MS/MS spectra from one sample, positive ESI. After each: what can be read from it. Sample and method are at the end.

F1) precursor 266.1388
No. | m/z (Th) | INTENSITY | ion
1 | 74.0971 | 100 | C4H12N+
2 | 80.0498 | 12 | C5H6N+
3 | 105.0701 | 13 | C8H9+
4 | 139.0390 | 32 | C7H7O3+
5 | 178.0862 | 15 | C10H12NO2+ loss of C4H8O2
6 | 192.1015 | 20 | C11H14NO2+ loss of C3H6O2
7 | 206.0815 | 16 | C11H12NO3+ loss of C3H8O
8 | 206.1162 | 25 | 
9 | 220.0957 | 19 | 
10 | 220.1332 | 13 | C13H18NO2+ loss of CH2O2
11 | 234.1147 | 41 | 
12 | 248.0925 | 28 | 
13 | 248.1271 | 31 | 
14 | 266.1388 | 90 | C14H20NO4+ (precursor)
Best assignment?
Composition C14H20NO4+; not identified further. Estimated probability 0.95. Eluted at 2.6 min.

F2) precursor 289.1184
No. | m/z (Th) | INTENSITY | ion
1 | 150.0910 | 6 | C9H12NO+
2 | 171.0807 | 3 | 
3 | 173.0963 | 3 | 
4 | 197.1084 | 3 | 
5 | 201.0916 | 4 | 
6 | 215.1078 | 3 | 
7 | 225.1011 | 4 | 
8 | 229.1351 | 6 | 
9 | 243.1040 | 3 | 
10 | 253.0982 | 3 | 
11 | 257.0930 | 4 | C14H13N2O3+ loss of CH4O
12 | 271.1079 | 100 | C15H15N2O3+ loss of H2O
13 | 271.1421 | 5 | 
14 | 289.1185 | 37 | C15H17N2O4+ (precursor)
Identity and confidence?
Composition C15H17N2O4+; not identified further. Estimated probability 0.99. Eluted at 2.7 min.

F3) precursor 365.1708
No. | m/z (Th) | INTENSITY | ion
1 | 74.0971 | 7 | C4H12N+
2 | 124.0759 | 6 | C7H10NO+
3 | 173.0967 | 7 | C12H13O+
4 | 187.0754 | 6 | C12H11O2+
5 | 273.1182 | 7 | 
6 | 287.1379 | 10 | C13H21NO6+•
7 | 301.1138 | 9 | 
8 | 305.1490 | 8 | 
9 | 315.1345 | 16 | C17H19N2O4+ loss of CH6O2
10 | 319.1654 | 9 | C17H23N2O4+ loss of CH2O2
11 | 333.1450 | 22 | C17H21N2O5+ loss of CH4O
12 | 347.1190 | 10 | 
13 | 347.1609 | 46 | C18H23N2O5+ loss of H2O
14 | 365.1707 | 100 | C18H25N2O6+ (precursor)
What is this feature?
Tentative composition C18H25N2O6+. Estimated probability 0.72. Eluted at 2.7 min.

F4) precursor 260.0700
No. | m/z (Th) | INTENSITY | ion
1 | 54.0346 | 10 | C3H4N+
2 | 59.0610 | 14 | C2H7N2+
3 | 85.0289 | 7 | C4H5O2+
4 | 95.0608 | 61 | C5H7N2+
5 | 99.0444 | 8 | C5H7O2+
6 | 102.0556 | 13 | C4H8NO2+
7 | 109.0763 | 14 | C6H9N2+
8 | 111.0557 | 44 | C5H7N2O+
9 | 135.0798 | 5 | 
10 | 136.0865 | 7 | C7H10N3+
11 | 152.0822 | 20 | C7H10N3O+
12 | 200.0490 | 100 | C7H10N3O2S+ loss of C2H4O2
13 | 210.0763 | 7 | 
14 | 260.0696 | 80 | C9H14N3O4S+ (precursor)
Best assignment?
C9H14N3O4S+; most likely C9H13N3O4S as [M+H]+. No structure assigned. Estimated probability 0.94. Eluted at 2.7 min.

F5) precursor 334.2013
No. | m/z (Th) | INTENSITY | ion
1 | 70.0659 | 2 | C4H8N+
2 | 74.0971 | 8 | C4H12N+
3 | 84.0450 | 2 | C4H6NO+
4 | 116.0710 | 3 | C5H10NO2+
5 | 176.1436 | 2 | C12H18N+
6 | 182.1183 | 6 | C10H16NO2+
7 | 186.0769 | 3 | C8H12NO4+
8 | 190.1590 | 5 | C13H20N+
9 | 228.0668 | 4 | 
10 | 234.1498 | 4 | C14H20NO2+
11 | 288.1274 | 2 | 
12 | 316.1250 | 4 | 
13 | 316.1955 | 6 | 
14 | 334.2026 | 100 | C19H28NO4+ (precursor)
What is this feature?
Composition C19H28NO4+; not identified further. Estimated probability 0.98. Eluted at 2.7 min.

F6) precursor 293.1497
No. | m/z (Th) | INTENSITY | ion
1 | 150.0921 | 9 | C9H12NO+
2 | 159.0803 | 8 | C11H11O+
3 | 162.0915 | 8 | C10H12NO+
4 | 163.0870 | 51 | C9H11N2O+
5 | 173.0960 | 8 | C12H13O+
6 | 187.0744 | 8 | 
7 | 201.0887 | 8 | 
8 | 233.1284 | 16 | C13H17N2O2+ loss of C2H4O2
9 | 258.1109 | 8 | 
10 | 261.1232 | 20 | C14H17N2O3+ loss of CH4O
11 | 275.0995 | 8 | 
12 | 275.1381 | 23 | 
13 | 276.1230 | 11 | C15H18NO4+ loss of NH3
14 | 293.1515 | 100 | C15H21N2O4+ (precursor)
Best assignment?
Composition C15H21N2O4+; not identified further. Estimated probability 0.99. Eluted at 2.7 min.
Structure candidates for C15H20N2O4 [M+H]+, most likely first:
- 0.08 Bripiodionen, CC(C)C1OC(=C2C(=O)C(CC(N)=O)N=C2O)C=CC1C
- 0.08 Epiderstatin, CC1CC(C)C(O)=NC1=CC(=O)CC1CC(=O)N=C(O)C1
- 0.84 other

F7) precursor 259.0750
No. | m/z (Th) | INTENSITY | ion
1 | 74.0065 | 8 | C2H4NS+
2 | 80.0501 | 6 | C5H6N+
3 | 114.0377 | 9 | C5H8NS+
4 | 142.0322 | 100 | C6H8NOS+
5 | 157.1014 | 2 | 
6 | 170.0271 | 17 | C7H8NO2S+ loss of C3H7NO2
7 | 171.0809 | 2 | 
8 | 185.0964 | 2 | 
9 | 199.0565 | 3 | 
10 | 213.0702 | 11 | C9H13N2O2S+ loss of CH2O2
11 | 213.0923 | 2 | 
12 | 227.0490 | 2 | 
13 | 241.0954 | 3 | 
14 | 259.0728 | 2 | C10H15N2O4S+ (precursor)
Which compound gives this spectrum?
C10H15N2O4S+; most likely C10H14N2O4S as [M+H]+. No structure assigned. Estimated probability 0.88. Eluted at 2.7 min.

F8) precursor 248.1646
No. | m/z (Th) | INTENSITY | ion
1 | 60.0815 | 17 | C3H10N+
2 | 100.0397 | 4 | C4H6NO2+
3 | 115.0546 | 5 | C9H7+
4 | 129.0701 | 31 | C10H9+
5 | 146.0964 | 3 | C10H12N+
6 | 147.0804 | 16 | C10H11O+
7 | 147.1165 | 4 | C11H15+
8 | 149.0710 | 13 | 
9 | 157.0652 | 3 | 
10 | 161.0963 | 3 | C11H13O+ loss of C4H9NO
11 | 174.1276 | 13 | C12H16N+ loss of C3H6O2
12 | 203.0816 | 13 | 
13 | 218.0627 | 2 | 
14 | 248.1644 | 100 | C15H22NO2+ (precursor)
Which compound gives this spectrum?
Composition C15H22NO2+; not identified further. Estimated probability 0.99. Eluted at 2.8 min.

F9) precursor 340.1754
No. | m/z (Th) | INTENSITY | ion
1 | 74.0970 | 49 | C4H12N+
2 | 80.0500 | 15 | C5H6N+
3 | 88.0398 | 100 | C3H6NO2+
4 | 95.0861 | 17 | C7H11+
5 | 140.0704 | 10 | C7H10NO2+
6 | 166.1229 | 19 | C10H16NO+
7 | 175.1120 | 17 | C12H15O+
8 | 202.1228 | 15 | C13H16NO+
9 | 203.1068 | 28 | C13H15O2+
10 | 220.1332 | 8 | C13H18NO2+
11 | 248.1280 | 16 | C14H18NO3+ loss of C3H8O3
12 | 280.1539 | 22 | 
13 | 322.1288 | 12 | 
14 | 340.1748 | 45 | C17H26NO6+ (precursor)
What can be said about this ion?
Composition C17H26NO6+; not identified further. Estimated probability 0.99. Eluted at 2.9 min.

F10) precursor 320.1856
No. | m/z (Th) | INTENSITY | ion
1 | 74.0970 | 7 | C4H12N+
2 | 200.1071 | 3 | C13H14NO+
3 | 228.1381 | 3 | C15H18NO+ loss of C3H8O3
4 | 260.0938 | 5 | 
5 | 260.1321 | 3 | 
6 | 260.1644 | 5 | C16H22NO2+ loss of C2H4O2
7 | 274.1148 | 3 | 
8 | 288.1258 | 4 | 
9 | 288.1594 | 15 | C17H22NO3+ loss of CH4O
10 | 302.1046 | 5 | 
11 | 302.1395 | 3 | 
12 | 302.1753 | 3 | C18H24NO3+ loss of H2O
13 | 302.2132 | 4 | 
14 | 320.1847 | 100 | C18H26NO4+ (precursor)
Best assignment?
Composition C18H26NO4+; not identified further. Estimated probability 0.97. Eluted at 3.0 min.

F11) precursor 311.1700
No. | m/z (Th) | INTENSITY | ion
1 | 59.0498 | 51 | C3H7O+
2 | 74.0971 | 12 | 
3 | 89.0602 | 34 | C4H9O2+
4 | 117.0549 | 100 | C5H9O3+
5 | 133.0862 | 9 | C6H13O3+
6 | 159.0803 | 9 | C11H11O+
7 | 163.0748 | 9 | 
8 | 173.0961 | 9 | 
9 | 177.0915 | 12 | C11H13O2+
10 | 187.0754 | 9 | 
11 | 188.1060 | 9 | 
12 | 190.1225 | 15 | 
13 | 205.0848 | 12 | 
14 | 233.1295 | 17 | 
Which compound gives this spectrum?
C13H27O8+; most likely C13H26O8 as [M+H]+. No structure assigned. Estimated probability 0.91. Eluted at 3.0 min.
Structure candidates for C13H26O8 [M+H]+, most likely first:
- 0.15 COC(=O)COCCOCCOCCOCCOCCO
- 0.85 other

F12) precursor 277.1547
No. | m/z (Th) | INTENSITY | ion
1 | 70.0658 | 27 | C4H8N+
2 | 120.0810 | 48 | C8H10N+
3 | 130.0864 | 100 | C6H12NO2+
4 | 131.0859 | 8 | C10H11+
5 | 150.0775 | 11 | 
6 | 159.0802 | 7 | C11H11O+
7 | 161.0959 | 9 | C11H13O+
8 | 171.0806 | 6 | C12H11O+
9 | 175.0747 | 7 | 
10 | 189.0900 | 9 | 
11 | 203.1044 | 9 | 
12 | 231.0986 | 10 | 
13 | 259.1042 | 7 | 
14 | 277.1541 | 32 | C15H21N2O3+ (precursor)
Which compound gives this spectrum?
C15H21N2O3+; most likely C15H20N2O3 as [M+H]+. No structure assigned. Estimated probability 0.91. Eluted at 3.0 min.

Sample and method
Source given for the study: environmental samples
Acquired on: Q Exactive HF
Preparation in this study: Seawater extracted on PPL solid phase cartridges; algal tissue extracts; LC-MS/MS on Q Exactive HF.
Extract: PPL solid phase extraction
Material: seawater dissolved organic matter
Water position: Mid_water
Setting: kelp forest site 2
Data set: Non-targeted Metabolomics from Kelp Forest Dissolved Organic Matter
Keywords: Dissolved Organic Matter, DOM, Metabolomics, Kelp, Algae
